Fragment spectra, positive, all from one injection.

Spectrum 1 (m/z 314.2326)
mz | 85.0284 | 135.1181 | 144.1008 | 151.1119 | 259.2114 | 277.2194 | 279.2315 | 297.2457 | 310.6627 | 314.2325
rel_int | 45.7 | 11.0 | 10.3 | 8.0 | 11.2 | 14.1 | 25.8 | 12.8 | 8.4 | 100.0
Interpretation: Level 3: CAR 10:1 | C17H31NO4 | [M+H]+. Eluted at 286 s.
Peak assignments: 85.0284 = C4H5O2+; 135.1181 = C10H15+; 151.1119 = C10H15O+; 314.2325 = C17H32NO4+ precursor

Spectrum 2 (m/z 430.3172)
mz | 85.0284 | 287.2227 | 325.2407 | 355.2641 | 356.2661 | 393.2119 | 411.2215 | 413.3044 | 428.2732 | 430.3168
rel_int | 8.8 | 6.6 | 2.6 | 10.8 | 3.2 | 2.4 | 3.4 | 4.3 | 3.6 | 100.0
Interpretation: Level 3: CAR 16:1;O2 | C23H43NO6 | [M+H]+. Only the carbons, unsaturation and extra oxygens of the chain are known. Eluted at 334 s.
Peak assignments: 85.0284 = C4H5O2+; 287.2227 = C16H31O4+; 325.2407 = C22H31NO+•; 430.3168 = C23H44NO6+ precursor

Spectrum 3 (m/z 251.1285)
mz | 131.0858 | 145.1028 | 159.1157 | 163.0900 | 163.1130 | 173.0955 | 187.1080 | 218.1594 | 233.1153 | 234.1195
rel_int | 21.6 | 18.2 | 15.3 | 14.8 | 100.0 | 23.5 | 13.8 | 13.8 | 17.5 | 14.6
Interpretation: Ion formula C14H19O4+; adduct and structure open. Eluted at 223 s.
Peak assignments: 131.0858 = C10H11+; 163.1130 = C11H15O+ (C3H4O3 lost); 173.0955 = C12H13O+ (C2H6O3 lost)

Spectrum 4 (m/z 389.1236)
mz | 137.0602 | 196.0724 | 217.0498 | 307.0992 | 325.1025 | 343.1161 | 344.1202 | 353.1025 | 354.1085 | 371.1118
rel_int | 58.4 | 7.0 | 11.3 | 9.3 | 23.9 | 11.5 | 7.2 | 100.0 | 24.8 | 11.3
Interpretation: Ion C20H21O8+, likely [M+H]+ of C20H20O8; structure open. Eluted at 211 s.
Possible structures for C20H20O8 [M+H]+ (probability): COc1cc(C2OC(O)C3C(c4ccc(O)c(OC)c4)OC(=O)C23)ccc1O, p=0.18; COc1cc(C2C(C(=O)O)C(C(=O)O)C2c2ccc(O)c(OC)c2)ccc1O, p=0.06; COc1cc(C2Oc3c(OC)cc(C=CC(=O)O)cc3C2C(O)O)ccc1O, p=0.03; COc1cc(C=C(C(=O)O)C(Cc2ccc(O)c(OC)c2)C(=O)O)ccc1O (in silico), p=0.03; other, p=0.70
Peak assignments: 137.0602 = C8H9O2+; 217.0498 = C12H9O4+; 307.0992 = C19H15O4+ (CH6O4 lost); 343.1161 = C19H19O6+ (CH2O2 lost); 353.1025 = C20H17O6+ (2 H2O lost); 371.1118 = C20H19O7+ (H2O lost)

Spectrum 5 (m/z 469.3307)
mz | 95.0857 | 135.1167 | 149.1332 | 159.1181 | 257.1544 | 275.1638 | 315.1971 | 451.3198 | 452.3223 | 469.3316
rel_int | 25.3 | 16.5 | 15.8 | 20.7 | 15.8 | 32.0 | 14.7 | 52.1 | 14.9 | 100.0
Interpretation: Ion formula C30H45O4+; adduct and structure open. Eluted at 368 s.
Peak assignments: 95.0857 = C7H11+; 135.1167 = C10H15+; 149.1332 = C11H17+; 159.1181 = C12H15+; 257.1544 = C17H21O2+; 275.1638 = C17H23O3+; 315.1971 = C20H27O3+; 451.3198 = C30H43O3+ (H2O lost); 469.3316 = C30H45O4+ precursor

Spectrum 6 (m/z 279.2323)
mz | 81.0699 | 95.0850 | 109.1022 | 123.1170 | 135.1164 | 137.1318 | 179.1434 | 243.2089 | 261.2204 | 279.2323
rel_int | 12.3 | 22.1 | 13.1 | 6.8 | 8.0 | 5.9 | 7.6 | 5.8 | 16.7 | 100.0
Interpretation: Ion formula C18H31O2+; adduct and structure open. Eluted at 364 s.
Peak assignments: 81.0699 = C6H9+; 95.0850 = C7H11+; 109.1022 = C8H13+; 123.1170 = C9H15+; 135.1164 = C10H15+; 137.1318 = C10H17+; 179.1434 = C12H19O+; 261.2204 = C18H29O+ (H2O lost); 279.2323 = C18H31O2+ precursor

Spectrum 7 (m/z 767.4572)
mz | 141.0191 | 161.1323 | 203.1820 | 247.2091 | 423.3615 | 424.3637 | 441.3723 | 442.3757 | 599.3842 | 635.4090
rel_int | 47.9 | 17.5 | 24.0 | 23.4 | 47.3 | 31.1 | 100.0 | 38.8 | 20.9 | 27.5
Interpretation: Ion formula C41H67O13+; adduct and structure open. Eluted at 360 s.
Possible structures for C41H66O13 [M+H]+ (probability): Soyasaponin IV, CC1(C)CC(O)C2(C)CCC3(C)C(=CCC4C5(C)CCC(OC6OC(C(=O)O)C(O)C(O)C6OC6OCC(O)C(O)C6O)C(C)(CO)C5CCC43C)C2C1, p=0.05; CC1(C)CC(O)C2(C)CCC3(C)C(=CCC4C5(C)CCC(OC6OC(C(=O)O)C(O)C(O)C6OC6OC(CO)C(O)C6O)C(C)(CO)C5CCC43C)C2C1, p=0.05; other, p=0.90
Peak assignments: 141.0191 = C6H5O4+; 161.1323 = C12H17+; 423.3615 = C30H47O+; 441.3723 = C30H49O2+; 599.3842 = C32H55O10+

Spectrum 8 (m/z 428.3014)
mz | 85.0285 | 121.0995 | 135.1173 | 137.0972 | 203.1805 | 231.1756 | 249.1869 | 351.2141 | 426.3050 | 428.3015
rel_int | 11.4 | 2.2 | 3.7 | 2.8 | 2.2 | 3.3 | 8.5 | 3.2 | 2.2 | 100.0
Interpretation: Level 3: CAR 16:2;O2 | C23H41NO6 | [M+H]+. Eluted at 313 s.
Peak assignments: 85.0285 = C4H5O2+; 135.1173 = C10H15+; 137.0972 = C9H13O+; 203.1805 = C15H23+; 231.1756 = C16H23O+; 249.1869 = C16H25O2+; 428.3015 = C23H42NO6+ precursor

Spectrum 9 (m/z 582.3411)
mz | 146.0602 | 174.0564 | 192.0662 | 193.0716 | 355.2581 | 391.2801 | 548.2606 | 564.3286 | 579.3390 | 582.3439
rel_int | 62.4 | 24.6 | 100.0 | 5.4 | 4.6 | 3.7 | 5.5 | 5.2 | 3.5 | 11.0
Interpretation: Ion C34H48NO7+, likely [M+H]+ of C34H47NO7; structure open. Eluted at 378 s.
Possible structures for C34H47NO7 [M+H]+ (probability): CC(CCC(=O)O)C1CCC2C3C(O)CC4CC(OC(=O)CC5C(=O)Nc6ccccc65)CCC4(C)C3CC(O)C12C (in silico), p=0.17; other, p=0.83
Peak assignments: 146.0602 = C9H8NO+; 174.0564 = C10H8NO2+; 192.0662 = C10H10NO3+; 582.3439 = C34H48NO7+ precursor

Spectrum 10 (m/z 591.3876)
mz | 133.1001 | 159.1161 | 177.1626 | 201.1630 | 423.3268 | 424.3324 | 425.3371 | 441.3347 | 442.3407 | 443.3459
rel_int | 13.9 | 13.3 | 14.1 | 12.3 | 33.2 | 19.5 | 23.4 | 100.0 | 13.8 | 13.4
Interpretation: Ion formula C34H55O8+; adduct and structure open. Eluted at 374 s.
Peak assignments: 159.1161 = C12H15+; 201.1630 = C15H21+; 423.3268 = C29H43O2+; 424.3324 = C29H44O2+•; 441.3347 = C29H45O3+

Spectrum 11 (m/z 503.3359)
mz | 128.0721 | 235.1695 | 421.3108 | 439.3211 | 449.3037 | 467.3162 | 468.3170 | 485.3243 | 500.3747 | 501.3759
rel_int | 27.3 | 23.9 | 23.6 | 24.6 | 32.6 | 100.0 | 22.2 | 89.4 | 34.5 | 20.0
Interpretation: Ion formula C30H47O6+; adduct and structure open. Eluted at 346 s.
Peak assignments: 235.1695 = C15H23O2+; 421.3108 = C29H41O2+ (CH6O4 lost); 439.3211 = C29H43O3+ (CH2O2 + H2O lost); 449.3037 = C30H41O3+ (3 H2O lost); 467.3162 = C30H43O4+ (2 H2O lost); 485.3243 = C30H45O5+ (H2O lost)

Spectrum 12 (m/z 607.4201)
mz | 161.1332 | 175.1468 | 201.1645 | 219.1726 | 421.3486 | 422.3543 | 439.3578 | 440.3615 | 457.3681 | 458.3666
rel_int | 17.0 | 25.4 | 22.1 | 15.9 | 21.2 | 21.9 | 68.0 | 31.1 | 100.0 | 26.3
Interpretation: Ion C35H59O8+, likely [M+H]+ of C35H58O8; structure open. Eluted at 351 s.
Peak assignments: 161.1332 = C12H17+; 201.1645 = C15H21+; 422.3543 = C30H46O+•; 439.3578 = C30H47O2+; 457.3681 = C30H49O3+

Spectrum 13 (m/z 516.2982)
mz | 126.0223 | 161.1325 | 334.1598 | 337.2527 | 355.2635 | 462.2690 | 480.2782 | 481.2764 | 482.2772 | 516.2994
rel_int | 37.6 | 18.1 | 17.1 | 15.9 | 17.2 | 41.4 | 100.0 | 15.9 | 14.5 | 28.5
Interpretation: Ion formula C26H46NO7S+; adduct and structure open. Eluted at 239 s.
Possible structures for C26H45NO7S [M+H]+ (probability): taurohyocholic acid, CC(CCC(=O)NCCS(=O)(=O)O)C1CCC2C3C(O)C(O)C4CC(O)CCC4(C)C3CCC12C, p=0.10; CC(CCC(=O)NCCS(=O)(=O)O)C1CCC2C3(O)CCC4CC(O)CCC4(C)C3CC(O)C12C, p=0.07; other, p=0.83
Peak assignments: 126.0223 = C2H8NO3S+; 161.1325 = C12H17+; 337.2527 = C24H33O+; 355.2635 = C24H35O2+; 462.2690 = C26H40NO4S+ (3 H2O lost); 480.2782 = C26H42NO5S+ (2 H2O lost); 516.2994 = C26H46NO7S+ precursor

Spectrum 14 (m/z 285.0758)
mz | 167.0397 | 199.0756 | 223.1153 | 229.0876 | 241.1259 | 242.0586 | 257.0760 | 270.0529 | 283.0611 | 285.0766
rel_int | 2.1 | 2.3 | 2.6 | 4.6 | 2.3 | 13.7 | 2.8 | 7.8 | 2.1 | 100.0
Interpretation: Ion formula C16H13O5+; adduct and structure open. Eluted at 338 s.
Possible structures for C16H12O5 [M+H]+ (probability): Prunetin, COc1cc(O)c2c(=O)c(-c3ccc(O)cc3)coc2c1, p=0.22; Genkwanin, COc1cc(O)c2c(=O)cc(-c3ccc(O)cc3)oc2c1, p=0.10; Acacetin, COc1ccc(-c2cc(=O)c3c(O)cc(O)cc3o2)cc1, p=0.06; other, p=0.62
Peak assignments: 199.0756 = C13H11O2+ (C3H2O3 lost); 229.0876 = C14H13O3+ (C2O2 lost); 242.0586 = C14H10O4+•; 270.0529 = C15H10O5+•; 285.0766 = C16H13O5+ precursor

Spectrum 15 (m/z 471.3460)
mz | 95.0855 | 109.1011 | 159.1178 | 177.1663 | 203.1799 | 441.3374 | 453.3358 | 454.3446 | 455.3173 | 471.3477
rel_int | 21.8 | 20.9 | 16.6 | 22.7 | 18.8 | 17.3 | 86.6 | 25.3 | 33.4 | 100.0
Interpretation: Ion formula C30H47O4+; adduct and structure open. Eluted at 362 s.
Peak assignments: 95.0855 = C7H11+; 109.1011 = C8H13+; 159.1178 = C12H15+; 203.1799 = C15H23+; 441.3374 = C29H45O3+ (CH2O lost); 453.3358 = C30H45O3+ (H2O lost); 454.3446 = C30H46O3+•; 455.3173 = C29H43O4+ (CH4 lost); 471.3477 = C30H47O4+ precursor

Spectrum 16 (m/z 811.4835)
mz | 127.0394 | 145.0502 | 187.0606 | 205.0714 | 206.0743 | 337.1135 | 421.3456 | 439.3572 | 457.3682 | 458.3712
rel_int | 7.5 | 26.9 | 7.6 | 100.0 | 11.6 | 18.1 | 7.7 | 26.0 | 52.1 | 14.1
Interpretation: Ion C43H71O14+, likely [M+H]+ of C43H70O14; structure open. Likely class: Prenol lipids. Eluted at 349 s.
Peak assignments: 127.0394 = C6H7O3+; 145.0502 = C6H9O4+; 187.0606 = C8H11O5+; 205.0714 = C8H13O6+; 337.1135 = C13H21O10+; 421.3456 = C30H45O+; 439.3572 = C30H47O2+; 457.3682 = C30H49O3+

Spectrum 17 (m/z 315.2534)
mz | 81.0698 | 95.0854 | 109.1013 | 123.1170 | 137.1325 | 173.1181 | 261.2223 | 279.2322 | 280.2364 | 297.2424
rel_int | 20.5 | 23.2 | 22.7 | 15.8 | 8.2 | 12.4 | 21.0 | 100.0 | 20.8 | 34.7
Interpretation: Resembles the [M+H]+ spectrum of FA 18:2;O (m/z 297.2424); the precursor differs by +H2O. Ion formula C18H35O4+. Treat the relationship as a lead only. Eluted at 363 s.
Peak assignments: 81.0698 = C6H9+; 95.0854 = C7H11+; 109.1013 = C8H13+; 123.1170 = C9H15+; 137.1325 = C10H17+; 261.2223 = C18H29O+ (3 H2O lost); 279.2322 = C18H31O2+ (2 H2O lost); 297.2424 = C18H33O3+ (H2O lost)

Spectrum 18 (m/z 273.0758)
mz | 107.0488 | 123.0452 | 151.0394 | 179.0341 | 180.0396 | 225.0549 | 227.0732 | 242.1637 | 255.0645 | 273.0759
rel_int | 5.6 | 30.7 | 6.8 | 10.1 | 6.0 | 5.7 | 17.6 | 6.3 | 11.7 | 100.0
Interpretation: Ion formula C15H13O5+; adduct and structure open. Eluted at 245 s.
Peak assignments: 107.0488 = C7H7O+; 123.0452 = C7H7O2+; 151.0394 = C8H7O3+; 179.0341 = C9H7O4+ (C6H6O lost); 225.0549 = C14H9O3+ (CH4O2 lost); 255.0645 = C15H11O4+ (H2O lost); 273.0759 = C15H13O5+ precursor

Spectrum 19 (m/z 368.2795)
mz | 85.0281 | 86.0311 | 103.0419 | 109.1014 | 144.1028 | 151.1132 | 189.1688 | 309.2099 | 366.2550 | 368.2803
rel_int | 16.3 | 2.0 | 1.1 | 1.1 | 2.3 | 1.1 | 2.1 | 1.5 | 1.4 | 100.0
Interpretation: Ion formula C21H38NO4+; adduct and structure open. Likely class: Fatty Acyls. Eluted at 373 s.
Peak assignments: 85.0281 = C4H5O2+; 109.1014 = C8H13+; 144.1028 = C7H14NO2+; 368.2803 = C21H38NO4+ precursor

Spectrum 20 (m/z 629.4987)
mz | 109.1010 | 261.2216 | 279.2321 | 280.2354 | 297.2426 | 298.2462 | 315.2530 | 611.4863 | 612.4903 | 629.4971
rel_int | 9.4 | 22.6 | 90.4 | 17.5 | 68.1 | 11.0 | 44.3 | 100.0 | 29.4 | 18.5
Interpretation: Ion formula C36H69O8+; adduct and structure open. Eluted at 365 s.
Peak assignments: 109.1010 = C8H13+; 261.2216 = C18H29O+; 279.2321 = C18H31O2+; 297.2426 = C18H33O3+; 315.2530 = C18H35O4+; 611.4863 = C36H67O7+ (H2O lost); 629.4971 = C36H69O8+ precursor

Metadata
Organism or sample type: Mus musculus
Mass spectrometer: maXis
Study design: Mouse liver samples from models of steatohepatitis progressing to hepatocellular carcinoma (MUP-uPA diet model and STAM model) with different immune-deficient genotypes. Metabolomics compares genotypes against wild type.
Preparation in this study: Extracts of mouse samples analysed by LC-MS on a maXis qTOF; extraction solvent blanks included.
Project: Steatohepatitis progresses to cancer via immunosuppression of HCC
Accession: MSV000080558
